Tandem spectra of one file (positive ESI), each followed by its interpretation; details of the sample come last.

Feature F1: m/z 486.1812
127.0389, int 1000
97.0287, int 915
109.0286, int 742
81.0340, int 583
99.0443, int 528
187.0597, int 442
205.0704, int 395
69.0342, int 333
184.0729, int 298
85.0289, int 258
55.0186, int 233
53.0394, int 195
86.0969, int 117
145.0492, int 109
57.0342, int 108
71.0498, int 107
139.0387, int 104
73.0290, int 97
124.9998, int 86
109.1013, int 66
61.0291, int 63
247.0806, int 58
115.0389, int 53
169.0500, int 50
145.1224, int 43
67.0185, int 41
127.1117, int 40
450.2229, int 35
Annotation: Likely formula C18H28O14 ([M+NH4]+, ion C18H32NO14+). Confidence 0.99. Energy setting: 27.5.

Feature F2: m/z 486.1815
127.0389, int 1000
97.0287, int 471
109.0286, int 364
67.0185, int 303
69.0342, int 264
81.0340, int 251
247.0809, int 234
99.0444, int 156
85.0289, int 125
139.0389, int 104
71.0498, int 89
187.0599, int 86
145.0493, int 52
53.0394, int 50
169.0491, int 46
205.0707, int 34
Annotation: Likely formula C18H28O14 ([M+NH4]+, ion C18H32NO14+). Confidence 0.99. Energy setting: 27.5.

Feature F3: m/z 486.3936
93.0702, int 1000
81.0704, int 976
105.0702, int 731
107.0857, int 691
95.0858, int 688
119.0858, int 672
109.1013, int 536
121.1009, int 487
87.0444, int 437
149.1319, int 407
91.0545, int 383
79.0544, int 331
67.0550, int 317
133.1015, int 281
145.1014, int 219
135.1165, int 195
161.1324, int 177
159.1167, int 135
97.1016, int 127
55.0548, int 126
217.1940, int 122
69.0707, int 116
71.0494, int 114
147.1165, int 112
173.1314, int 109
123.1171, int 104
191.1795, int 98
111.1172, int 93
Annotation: Composition C31H52NO3+; not identified further. Confidence 0.95. Energy setting: 27.5.

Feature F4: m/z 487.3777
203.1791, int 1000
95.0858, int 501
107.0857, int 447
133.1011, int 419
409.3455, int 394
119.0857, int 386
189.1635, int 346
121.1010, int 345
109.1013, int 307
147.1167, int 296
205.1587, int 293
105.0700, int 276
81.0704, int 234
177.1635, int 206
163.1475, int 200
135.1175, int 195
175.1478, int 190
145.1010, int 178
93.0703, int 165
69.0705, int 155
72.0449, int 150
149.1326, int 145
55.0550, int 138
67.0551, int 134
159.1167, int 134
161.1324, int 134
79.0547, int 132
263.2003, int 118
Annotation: Composition C31H51O4+; not identified further. Confidence 1.00. Energy setting: 27.5.

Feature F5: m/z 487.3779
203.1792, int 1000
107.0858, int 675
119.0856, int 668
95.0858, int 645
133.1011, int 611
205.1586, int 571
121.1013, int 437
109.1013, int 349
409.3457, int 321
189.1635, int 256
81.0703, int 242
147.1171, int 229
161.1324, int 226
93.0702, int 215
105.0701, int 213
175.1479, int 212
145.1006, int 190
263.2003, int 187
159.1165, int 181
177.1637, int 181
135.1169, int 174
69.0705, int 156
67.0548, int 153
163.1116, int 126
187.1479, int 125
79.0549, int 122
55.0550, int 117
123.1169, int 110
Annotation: Composition C31H51O4+; not identified further. Confidence 1.00. Energy setting: 27.5.

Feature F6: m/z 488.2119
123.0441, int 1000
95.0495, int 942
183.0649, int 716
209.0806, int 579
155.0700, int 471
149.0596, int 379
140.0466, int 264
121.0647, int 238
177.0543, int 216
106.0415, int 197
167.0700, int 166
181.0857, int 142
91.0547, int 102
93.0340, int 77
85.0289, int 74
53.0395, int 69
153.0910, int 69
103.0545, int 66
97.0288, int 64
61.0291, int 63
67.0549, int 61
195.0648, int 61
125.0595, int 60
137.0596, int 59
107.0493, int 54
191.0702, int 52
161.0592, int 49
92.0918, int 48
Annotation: Likely formula C22H30O11 ([M+NH4]+, ion C22H34NO11+). Confidence 1.00. Energy setting: 27.5.

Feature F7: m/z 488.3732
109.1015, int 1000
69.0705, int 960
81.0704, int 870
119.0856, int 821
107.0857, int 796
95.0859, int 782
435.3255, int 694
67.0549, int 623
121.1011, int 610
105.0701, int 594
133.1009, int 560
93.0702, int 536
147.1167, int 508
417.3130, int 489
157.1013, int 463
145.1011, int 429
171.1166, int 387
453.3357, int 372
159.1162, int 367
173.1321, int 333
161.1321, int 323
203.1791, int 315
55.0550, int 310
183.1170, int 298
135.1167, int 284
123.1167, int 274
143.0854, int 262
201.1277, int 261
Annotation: Likely formula C30H46O4 ([M+NH4]+, ion C30H50NO4+). Class: Prenol lipids. Confidence 0.96. Energy setting: 27.5.

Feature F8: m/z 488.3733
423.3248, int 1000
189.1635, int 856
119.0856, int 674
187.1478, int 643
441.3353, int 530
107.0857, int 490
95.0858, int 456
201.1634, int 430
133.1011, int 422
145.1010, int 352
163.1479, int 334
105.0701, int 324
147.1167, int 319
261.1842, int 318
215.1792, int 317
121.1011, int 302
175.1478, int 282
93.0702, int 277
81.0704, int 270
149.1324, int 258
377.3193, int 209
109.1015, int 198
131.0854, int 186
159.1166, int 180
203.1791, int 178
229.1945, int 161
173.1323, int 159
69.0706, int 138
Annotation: Composition C30H50NO4+; not identified further. Confidence 1.00. Energy setting: 27.5.

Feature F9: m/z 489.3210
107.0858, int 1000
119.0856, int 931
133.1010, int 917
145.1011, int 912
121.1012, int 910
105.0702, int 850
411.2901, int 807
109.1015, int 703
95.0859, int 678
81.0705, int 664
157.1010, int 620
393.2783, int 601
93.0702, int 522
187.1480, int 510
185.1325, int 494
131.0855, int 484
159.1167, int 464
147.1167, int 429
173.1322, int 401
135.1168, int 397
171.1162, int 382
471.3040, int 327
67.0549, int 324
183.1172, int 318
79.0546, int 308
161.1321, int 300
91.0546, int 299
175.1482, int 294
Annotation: Tentative composition C29H45O6+. Confidence 0.89. Energy setting: 27.5.

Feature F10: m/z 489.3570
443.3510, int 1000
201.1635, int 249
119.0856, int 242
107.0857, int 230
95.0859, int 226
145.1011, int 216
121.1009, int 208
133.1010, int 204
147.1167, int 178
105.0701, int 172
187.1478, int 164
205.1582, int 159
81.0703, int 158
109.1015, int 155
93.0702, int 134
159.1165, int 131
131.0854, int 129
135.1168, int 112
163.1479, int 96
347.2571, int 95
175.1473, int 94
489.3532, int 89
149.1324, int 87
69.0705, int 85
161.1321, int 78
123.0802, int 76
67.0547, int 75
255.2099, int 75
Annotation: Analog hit: Ursolic acid | CC1CCC2(C(=O)O)CCC3(C)C(=CCC4C5(C)CCC(O)C(C)(C)C5CCC43C)C2C1C | [M+H]+ | delta +31.9898 | +O2. Formula C30H48O5, [M+H]+. Reads as two more oxygens. Treat the relationship as a lead only. Energy setting: 27.5.

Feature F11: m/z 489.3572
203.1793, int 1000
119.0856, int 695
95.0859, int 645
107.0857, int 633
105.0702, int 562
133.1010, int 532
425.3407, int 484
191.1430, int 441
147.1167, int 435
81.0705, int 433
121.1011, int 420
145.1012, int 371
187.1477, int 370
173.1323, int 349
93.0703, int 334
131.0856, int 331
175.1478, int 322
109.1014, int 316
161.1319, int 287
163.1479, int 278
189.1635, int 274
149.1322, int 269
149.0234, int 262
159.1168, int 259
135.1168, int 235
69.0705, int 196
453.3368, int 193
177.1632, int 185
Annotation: Composition C30H49O5+; not identified further. Class: Prenol lipids. Confidence 1.00. Energy setting: 27.5.

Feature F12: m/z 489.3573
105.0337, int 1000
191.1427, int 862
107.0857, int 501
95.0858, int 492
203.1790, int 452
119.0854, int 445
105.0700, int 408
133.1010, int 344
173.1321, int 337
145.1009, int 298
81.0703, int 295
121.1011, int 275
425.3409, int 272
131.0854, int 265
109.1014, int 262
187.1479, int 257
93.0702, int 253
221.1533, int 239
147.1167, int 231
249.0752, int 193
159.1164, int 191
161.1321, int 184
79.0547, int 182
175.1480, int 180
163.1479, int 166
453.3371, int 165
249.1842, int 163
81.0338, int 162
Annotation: Composition C30H49O5+; not identified further. Confidence 1.00. Energy setting: 27.5.

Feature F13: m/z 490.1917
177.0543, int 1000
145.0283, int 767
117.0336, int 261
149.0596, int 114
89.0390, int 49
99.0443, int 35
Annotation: Likely formula C21H28O12 ([M+NH4]+, ion C21H32NO12+). Class: Fatty Acyls. Confidence 0.96. Energy setting: 27.5.

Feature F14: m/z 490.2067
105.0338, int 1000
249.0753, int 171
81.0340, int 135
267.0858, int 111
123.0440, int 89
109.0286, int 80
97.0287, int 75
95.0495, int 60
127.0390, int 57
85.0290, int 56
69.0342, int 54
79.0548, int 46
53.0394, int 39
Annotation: Likely formula C25H28O9 ([M+NH4]+, ion C25H32NO9+). Confidence 0.95. Energy setting: 27.5.

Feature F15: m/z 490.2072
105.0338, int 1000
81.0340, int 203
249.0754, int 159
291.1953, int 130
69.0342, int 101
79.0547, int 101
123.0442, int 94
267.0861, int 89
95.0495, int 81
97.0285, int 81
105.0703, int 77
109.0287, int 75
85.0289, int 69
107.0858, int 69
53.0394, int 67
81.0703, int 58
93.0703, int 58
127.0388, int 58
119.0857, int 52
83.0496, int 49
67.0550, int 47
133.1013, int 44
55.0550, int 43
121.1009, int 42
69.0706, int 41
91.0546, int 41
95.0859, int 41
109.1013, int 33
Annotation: Likely formula C25H28O9 ([M+NH4]+, ion C25H32NO9+). Confidence 0.93. Energy setting: 27.5.

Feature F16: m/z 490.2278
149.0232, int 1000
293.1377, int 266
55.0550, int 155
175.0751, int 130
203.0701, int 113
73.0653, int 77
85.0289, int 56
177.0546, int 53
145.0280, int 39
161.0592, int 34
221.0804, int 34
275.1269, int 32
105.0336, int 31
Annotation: Likely formula C22H32O11 ([M+NH4]+, ion C22H36NO11+). Confidence 0.97. Energy setting: 27.5.

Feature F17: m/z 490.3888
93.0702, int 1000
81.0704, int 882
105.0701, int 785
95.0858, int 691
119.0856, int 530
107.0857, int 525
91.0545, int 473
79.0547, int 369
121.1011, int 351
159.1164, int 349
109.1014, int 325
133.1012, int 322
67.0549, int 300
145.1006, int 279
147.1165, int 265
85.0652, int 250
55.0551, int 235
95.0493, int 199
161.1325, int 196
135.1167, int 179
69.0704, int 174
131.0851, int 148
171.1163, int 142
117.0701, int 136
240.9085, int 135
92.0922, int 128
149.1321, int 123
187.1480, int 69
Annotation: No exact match. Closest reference: Zizyberanalic acid, C=C(C)C1CCC2(C(=O)O)CCC3(C)C(CCC4C5(C)C(C=O)C(O)C(C)(C)C5CCC43C)C12 ([M+NH4]+ 488.3734), shifted by +2.0157 (+H2). That gives C30H48O4 ([M+NH4]+). Likely change: two more hydrogens (a reduced form). The link is tentative. Energy setting: 27.5.

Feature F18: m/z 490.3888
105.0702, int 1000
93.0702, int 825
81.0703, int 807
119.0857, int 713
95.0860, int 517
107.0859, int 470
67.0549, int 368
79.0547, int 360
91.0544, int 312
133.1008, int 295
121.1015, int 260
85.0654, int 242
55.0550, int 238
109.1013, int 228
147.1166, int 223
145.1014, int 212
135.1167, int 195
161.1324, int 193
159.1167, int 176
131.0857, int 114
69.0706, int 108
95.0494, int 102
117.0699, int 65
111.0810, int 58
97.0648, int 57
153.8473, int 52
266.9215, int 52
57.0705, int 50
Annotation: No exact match. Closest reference: Zizyberanalic acid, C=C(C)C1CCC2(C(=O)O)CCC3(C)C(CCC4C5(C)C(C=O)C(O)C(C)(C)C5CCC43C)C12 ([M+NH4]+ 488.3734), shifted by +2.0157 (+H2). Likely C30H48O4, observed as [M+NH4]+. Reads as two more hydrogens (a reduced form). Treat the relationship as a lead only. Energy setting: 27.5.

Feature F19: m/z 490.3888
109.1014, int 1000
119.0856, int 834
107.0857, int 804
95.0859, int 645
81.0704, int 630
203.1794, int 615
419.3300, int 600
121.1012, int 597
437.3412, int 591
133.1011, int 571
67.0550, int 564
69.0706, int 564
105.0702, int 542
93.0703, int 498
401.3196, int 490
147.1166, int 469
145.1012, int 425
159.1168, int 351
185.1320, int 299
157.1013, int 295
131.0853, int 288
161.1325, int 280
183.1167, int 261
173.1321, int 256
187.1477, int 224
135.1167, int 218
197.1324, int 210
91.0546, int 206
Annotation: Likely formula C30H48O4 ([M+NH4]+, ion C30H52NO4+). Confidence 0.95. Energy setting: 27.5.

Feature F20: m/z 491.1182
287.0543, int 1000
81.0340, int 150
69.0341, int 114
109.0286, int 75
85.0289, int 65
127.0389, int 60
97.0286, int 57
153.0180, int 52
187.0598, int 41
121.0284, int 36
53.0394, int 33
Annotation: Tentative: kaempferol-O-acetylhexoside (C23H22O12, [M+H]+), CC(=O)OCC1OC(Oc2c(-c3ccc(O)cc3)oc3cc(O)cc(O)c3c2=O)C(O)C(O)C1O, or a close isomer. Energy setting: 27.5.

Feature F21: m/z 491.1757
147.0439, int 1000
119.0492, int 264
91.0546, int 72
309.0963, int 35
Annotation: Composition C21H31O13+; not identified further. Confidence 0.99. Energy setting: 27.5.

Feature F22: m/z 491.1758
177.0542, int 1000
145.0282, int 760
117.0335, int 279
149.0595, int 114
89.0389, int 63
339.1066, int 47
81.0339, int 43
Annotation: Composition C21H31O13+; not identified further. Confidence 1.00. Energy setting: 27.5.

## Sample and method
Organism listed for the study: Prunus persica
Instrument: Q Exactive
Dataset: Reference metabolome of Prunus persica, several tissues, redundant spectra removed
